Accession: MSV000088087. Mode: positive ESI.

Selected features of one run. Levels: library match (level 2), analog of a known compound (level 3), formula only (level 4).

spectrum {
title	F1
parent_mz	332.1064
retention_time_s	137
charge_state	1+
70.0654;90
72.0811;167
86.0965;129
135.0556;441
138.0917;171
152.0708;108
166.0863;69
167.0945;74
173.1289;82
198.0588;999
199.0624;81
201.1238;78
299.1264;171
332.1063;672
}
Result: Likely formula C16H17N3O3S ([M+H]+, ion C16H18N3O3S+).
Assigned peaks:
332.1063: C16H18N3O3S+ (precursor)
299.1264: C16H17N3O3+•
198.0588: C9H12NO2S+
166.0863: C9H12NO2+
152.0708: C8H10NO2+
138.0917: C8H12NO+
135.0556: C7H7N2O+
86.0965: C5H12N+
72.0811: C4H10N+
70.0654: C4H8N+
Structure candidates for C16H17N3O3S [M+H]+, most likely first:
COc1c(CO)cnc(CSc2nc3ccc(O)cc3[nH]2)c1C (in silico), p=0.15
COc1c(C)cnc(CSc2nc3ccc(O)cc3[nH]2)c1OC, p=0.08
other, p=0.77

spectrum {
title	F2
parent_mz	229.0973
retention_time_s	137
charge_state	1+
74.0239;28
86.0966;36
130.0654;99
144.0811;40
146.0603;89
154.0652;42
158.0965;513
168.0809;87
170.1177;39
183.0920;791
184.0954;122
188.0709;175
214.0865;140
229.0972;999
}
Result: The ion is C13H13N2O2+.
Assigned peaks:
229.0972: C13H13N2O2+ (precursor)
188.0709: C11H10NO2+ loss of C2H3N
183.0920: C12H11N2+ loss of CH2O2
168.0809: C12H10N+ loss of CH3NO2
158.0965: C11H12N+ loss of C2HNO2
154.0652: C11H8N+ loss of C2H5NO2
146.0603: C9H8NO+ loss of C4H5NO
144.0811: C10H10N+ loss of C3H3NO2
130.0654: C9H8N+ loss of C4H5NO2

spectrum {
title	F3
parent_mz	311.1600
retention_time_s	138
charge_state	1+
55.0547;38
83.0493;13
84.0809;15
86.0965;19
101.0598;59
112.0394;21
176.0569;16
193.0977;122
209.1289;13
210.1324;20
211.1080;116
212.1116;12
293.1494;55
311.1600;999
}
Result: Tentative composition C15H23N2O5+.
Assigned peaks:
311.1600: C15H23N2O5+ (precursor)
293.1494: C15H21N2O4+ loss of H2O
211.1080: C10H15N2O3+
209.1289: C11H17N2O2+
193.0977: C10H13N2O2+
112.0394: C5H6NO2+
101.0598: C5H9O2+
86.0965: C5H12N+
84.0809: C5H10N+
83.0493: C5H7O+
55.0547: C4H7+
Structure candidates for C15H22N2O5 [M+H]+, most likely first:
5-[[3-(4-carboxybutoxy)-2-pyridinyl]amino]pentanoic acid, O=C(O)CCCCNc1ncccc1OCCCCC(=O)O, p=0.31
O=C(O)CCCCN(CCCCC(=O)O)c1ncccc1O (in silico), p=0.03
other, p=0.66

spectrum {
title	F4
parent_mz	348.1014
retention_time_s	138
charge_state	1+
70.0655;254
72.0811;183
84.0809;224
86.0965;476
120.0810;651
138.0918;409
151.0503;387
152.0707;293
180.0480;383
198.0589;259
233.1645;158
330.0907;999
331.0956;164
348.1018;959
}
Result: Likely formula C16H17N3O4S ([M+H]+, ion C16H18N3O4S+).
Assigned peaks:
348.1018: C16H18N3O4S+ (precursor)
330.0907: C16H16N3O3S+ loss of H2O
198.0589: C9H12NO2S+
180.0480: C9H10NOS+
152.0707: C8H10NO2+
151.0503: C7H7N2O2+
138.0918: C8H12NO+
120.0810: C8H10N+
86.0965: C5H12N+
84.0809: C5H10N+
72.0811: C4H10N+
70.0655: C4H8N+

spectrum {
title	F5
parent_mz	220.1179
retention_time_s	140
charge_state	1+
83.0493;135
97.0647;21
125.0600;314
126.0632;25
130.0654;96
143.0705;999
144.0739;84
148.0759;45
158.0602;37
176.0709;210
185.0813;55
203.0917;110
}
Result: The ion is C9H18NO5+.
Assigned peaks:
203.0917: C9H15O5+ loss of NH3
185.0813: C9H13O4+ loss of H2O + NH3
143.0705: C7H11O3+ loss of C2H7NO2
125.0600: C7H9O2+ loss of C2H9NO3
83.0493: C5H7O+

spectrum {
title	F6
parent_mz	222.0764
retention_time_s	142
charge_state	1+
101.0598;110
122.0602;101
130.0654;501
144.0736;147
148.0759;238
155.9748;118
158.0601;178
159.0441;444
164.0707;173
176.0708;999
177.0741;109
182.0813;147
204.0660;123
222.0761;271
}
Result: The ion is C11H12NO4+.
Assigned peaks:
222.0761: C11H12NO4+ (precursor)
204.0660: C11H10NO3+ loss of H2O
176.0708: C10H10NO2+ loss of CH2O2
164.0707: C9H10NO2+ loss of C2H2O2
159.0441: C10H7O2+ loss of CH5NO2
158.0601: C10H8NO+ loss of CH2O2 + H2O
148.0759: C9H10NO+ loss of C2H2O3
130.0654: C9H8N+ loss of C2H4O4
122.0602: C7H8NO+
101.0598: C5H9O2+

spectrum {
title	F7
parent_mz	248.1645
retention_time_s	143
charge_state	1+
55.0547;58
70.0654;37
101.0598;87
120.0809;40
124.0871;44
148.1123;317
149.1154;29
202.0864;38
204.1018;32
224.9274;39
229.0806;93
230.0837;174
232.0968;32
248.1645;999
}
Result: The ion is C15H22NO2+.
Assigned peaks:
248.1645: C15H22NO2+ (precursor)
204.1018: C12H14NO2+ loss of C3H8
148.1123: C10H14N+
120.0809: C8H10N+
101.0598: C5H9O2+
70.0654: C4H8N+
55.0547: C4H7+

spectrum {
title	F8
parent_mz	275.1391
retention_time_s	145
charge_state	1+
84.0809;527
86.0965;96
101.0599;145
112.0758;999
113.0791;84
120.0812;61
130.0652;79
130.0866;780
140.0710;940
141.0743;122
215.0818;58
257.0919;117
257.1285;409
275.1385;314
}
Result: Likely formula C15H18N2O3 ([M+H]+, ion C15H19N2O3+).
Assigned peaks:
275.1385: C15H19N2O3+ (precursor)
257.1285: C15H17N2O2+ loss of H2O
215.0818: C12H11N2O2+ loss of C3H8O
140.0710: C7H10NO2+
130.0866: C6H12NO2+
130.0652: C9H8N+
120.0812: C8H10N+
112.0758: C6H10NO+
101.0599: C5H9O2+
86.0965: C5H12N+
84.0809: C5H10N+
Structure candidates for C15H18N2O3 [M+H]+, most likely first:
O=C(O)CCCCNCC(=O)c1c[nH]c2ccccc12 (in silico), p=0.10
other, p=0.90

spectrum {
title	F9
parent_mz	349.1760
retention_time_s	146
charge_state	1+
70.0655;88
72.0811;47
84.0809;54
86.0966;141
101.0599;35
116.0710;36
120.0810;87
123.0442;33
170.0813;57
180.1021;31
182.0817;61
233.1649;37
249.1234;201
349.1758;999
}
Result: Likely formula C18H24N2O5 ([M+H]+, ion C18H25N2O5+).
Assigned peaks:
349.1758: C18H25N2O5+ (precursor)
249.1234: C13H17N2O3+
233.1649: C14H21N2O+
182.0817: C9H12NO3+
180.1021: C10H14NO2+
170.0813: C8H12NO3+
123.0442: C7H7O2+
120.0810: C8H10N+
116.0710: C5H10NO2+
101.0599: C5H9O2+
86.0966: C5H12N+
84.0809: C5H10N+
72.0811: C4H10N+
70.0655: C4H8N+

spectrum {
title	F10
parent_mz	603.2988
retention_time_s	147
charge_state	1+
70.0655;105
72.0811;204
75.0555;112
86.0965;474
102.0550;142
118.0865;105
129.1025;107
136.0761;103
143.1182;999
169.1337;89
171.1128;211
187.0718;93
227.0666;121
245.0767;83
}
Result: The ion is C25H43N6O11+.
Assigned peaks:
245.0767: C9H13N2O6+
227.0666: C9H11N2O5+
187.0718: C7H11N2O4+
171.1128: C8H15N2O2+
169.1337: C9H17N2O+
143.1182: C7H15N2O+
136.0761: C8H10NO+
129.1025: C6H13N2O+
118.0865: C5H12NO2+
102.0550: C4H8NO2+
86.0965: C5H12N+
75.0555: C2H7N2O+
72.0811: C4H10N+
70.0655: C4H8N+

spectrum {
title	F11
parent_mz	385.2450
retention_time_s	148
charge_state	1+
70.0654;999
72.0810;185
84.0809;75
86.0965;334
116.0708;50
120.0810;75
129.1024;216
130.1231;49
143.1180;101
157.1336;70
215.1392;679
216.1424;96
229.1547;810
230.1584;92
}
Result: Likely formula C18H32N4O5 ([M+H]+, ion C18H33N4O5+).
Assigned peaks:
229.1547: C11H21N2O3+
215.1392: C10H19N2O3+
157.1336: C8H17N2O+
143.1180: C7H15N2O+
130.1231: C7H16NO+
129.1024: C6H13N2O+
120.0810: C8H10N+
116.0708: C5H10NO2+
86.0965: C5H12N+
84.0809: C5H10N+
72.0810: C4H10N+
70.0654: C4H8N+

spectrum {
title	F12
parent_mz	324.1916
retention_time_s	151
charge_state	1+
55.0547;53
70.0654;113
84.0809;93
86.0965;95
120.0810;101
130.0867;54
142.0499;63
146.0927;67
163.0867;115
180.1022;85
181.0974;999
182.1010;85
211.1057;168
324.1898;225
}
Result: Best formula C16H25N3O4 as [M+H]+; not identified further.
Assigned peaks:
324.1898: C16H26N3O4+ (precursor)
181.0974: C9H13N2O2+
180.1022: C10H14NO2+
163.0867: C9H11N2O+
146.0927: C5H12N3O2+
142.0499: C6H8NO3+
130.0867: C6H12NO2+
120.0810: C8H10N+
86.0965: C5H12N+
84.0809: C5H10N+
70.0654: C4H8N+
55.0547: C4H7+

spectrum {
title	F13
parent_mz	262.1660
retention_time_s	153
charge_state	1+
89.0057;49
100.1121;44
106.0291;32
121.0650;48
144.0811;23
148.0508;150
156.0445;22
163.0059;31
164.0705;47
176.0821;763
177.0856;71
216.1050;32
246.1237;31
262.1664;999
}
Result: Likely formula C13H19N5O ([M+H]+, ion C13H20N5O+).
Assigned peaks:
262.1664: C13H20N5O+ (precursor)
176.0821: C9H10N3O+ loss of C4H10N2
148.0508: C7H6N3O+
121.0650: C8H9O+
106.0291: C6H4NO+
100.1121: C6H14N+
Structure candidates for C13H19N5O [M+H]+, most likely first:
O=c1n(CCCN2CCNCC2)nc2ccccn12 (in silico), p=0.15
other, p=0.85

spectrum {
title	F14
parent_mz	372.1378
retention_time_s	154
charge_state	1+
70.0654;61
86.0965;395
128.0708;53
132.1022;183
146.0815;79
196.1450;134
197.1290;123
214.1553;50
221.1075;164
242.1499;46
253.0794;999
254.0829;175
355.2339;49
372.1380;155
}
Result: Likely formula C19H21N3O3S ([M+H]+, ion C19H22N3O3S+).
Assigned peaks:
372.1380: C19H22N3O3S+ (precursor)
253.0794: C15H13N2S+
221.1075: C15H13N2+
197.1290: C10H17N2O2+
146.0815: C6H12NO3+
132.1022: C6H14NO2+
128.0708: C6H10NO2+
86.0965: C5H12N+
70.0654: C4H8N+

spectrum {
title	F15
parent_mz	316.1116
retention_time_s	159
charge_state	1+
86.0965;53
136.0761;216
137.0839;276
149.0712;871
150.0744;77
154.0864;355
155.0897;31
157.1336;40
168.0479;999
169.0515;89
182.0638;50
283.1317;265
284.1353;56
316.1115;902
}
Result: Tentative: Omeprazole 4-desmethylthioether (C16H17N3O2S, [M+H]+), COc1ccc2[nH]c(SCc3[nH]cc(C)c(=O)c3C)nc2c1, or a close isomer.
Assigned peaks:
316.1115: C16H18N3O2S+ (precursor)
283.1317: C16H17N3O2+•
168.0479: C8H10NOS+
149.0712: C8H9N2O+
137.0839: C8H11NO+•
136.0761: C8H10NO+

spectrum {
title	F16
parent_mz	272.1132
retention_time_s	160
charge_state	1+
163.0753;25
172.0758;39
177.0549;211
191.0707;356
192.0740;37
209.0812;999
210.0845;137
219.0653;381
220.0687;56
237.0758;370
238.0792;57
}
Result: The ion is C12H18NO6+. Likely class: Phenylpropanoic acids.
Assigned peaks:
237.0758: C12H13O5+ loss of H2O + NH3
219.0653: C12H11O4+ loss of 2 H2O + NH3
209.0812: C11H13O4+ loss of CH5NO2
191.0707: C11H11O3+ loss of CH7NO3
177.0549: C10H9O3+ loss of C2H9NO3

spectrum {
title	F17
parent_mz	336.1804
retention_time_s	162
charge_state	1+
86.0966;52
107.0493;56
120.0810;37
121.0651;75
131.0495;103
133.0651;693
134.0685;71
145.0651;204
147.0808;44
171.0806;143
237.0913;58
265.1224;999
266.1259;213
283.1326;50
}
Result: Likely formula C18H22O5 ([M+NH4]+, ion C18H26NO5+).
Assigned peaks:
283.1326: C18H19O3+ loss of 2 H2O + NH3
265.1224: C18H17O2+ loss of H9NO3
237.0913: C16H13O2+ loss of C2H13NO3
171.0806: C12H11O+
147.0808: C10H11O+
145.0651: C10H9O+
133.0651: C9H9O+
131.0495: C9H7O+
121.0651: C8H9O+
107.0493: C7H7O+

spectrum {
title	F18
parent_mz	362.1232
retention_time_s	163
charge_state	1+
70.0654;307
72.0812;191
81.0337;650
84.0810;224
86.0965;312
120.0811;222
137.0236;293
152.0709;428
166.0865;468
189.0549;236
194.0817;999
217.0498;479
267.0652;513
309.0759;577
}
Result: Tentative composition C18H20NO7+.
Assigned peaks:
309.0759: C18H13O5+ loss of 2 H2O + NH3
267.0652: C16H11O4+ loss of C2H9NO3
217.0498: C12H9O4+
194.0817: C10H12NO3+
189.0549: C11H9O3+
166.0865: C9H12NO2+
152.0709: C8H10NO2+
137.0236: C7H5O3+
120.0811: C8H10N+
86.0965: C5H12N+
84.0810: C5H10N+
81.0337: C5H5O+
72.0812: C4H10N+
70.0654: C4H8N+

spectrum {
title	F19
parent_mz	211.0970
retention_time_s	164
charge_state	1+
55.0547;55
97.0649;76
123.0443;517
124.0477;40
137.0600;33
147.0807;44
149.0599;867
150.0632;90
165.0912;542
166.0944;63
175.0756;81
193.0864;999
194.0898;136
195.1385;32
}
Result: Likely formula C11H14O4 ([M+H]+, ion C11H15O4+).
Assigned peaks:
193.0864: C11H13O3+ loss of H2O
175.0756: C11H11O2+ loss of 2 H2O
165.0912: C10H13O2+ loss of CH2O2
149.0599: C9H9O2+ loss of C2H6O2
147.0807: C10H11O+ loss of CH2O2 + H2O
123.0443: C7H7O2+ loss of C4H8O2
97.0649: C6H9O+
55.0547: C4H7+
Structure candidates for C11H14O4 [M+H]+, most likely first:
O=C(O)CCCCc1cc(O)cc(O)c1, p=0.42
5-34DiHydroxyPhenylValeric acid, O=C(O)CCCCc1ccc(O)c(O)c1, p=0.08
other, p=0.50

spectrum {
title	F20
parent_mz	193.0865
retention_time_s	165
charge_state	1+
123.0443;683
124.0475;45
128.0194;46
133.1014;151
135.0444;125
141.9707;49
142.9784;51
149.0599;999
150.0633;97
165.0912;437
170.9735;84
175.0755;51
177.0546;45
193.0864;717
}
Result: The ion is C11H13O3+.
Assigned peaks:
193.0864: C11H13O3+ (precursor)
177.0546: C10H9O3+ loss of CH4
175.0755: C11H11O2+ loss of H2O
165.0912: C10H13O2+ loss of CO
149.0599: C9H9O2+ loss of C2H4O
135.0444: C8H7O2+ loss of C3H6O
123.0443: C7H7O2+ loss of C4H6O
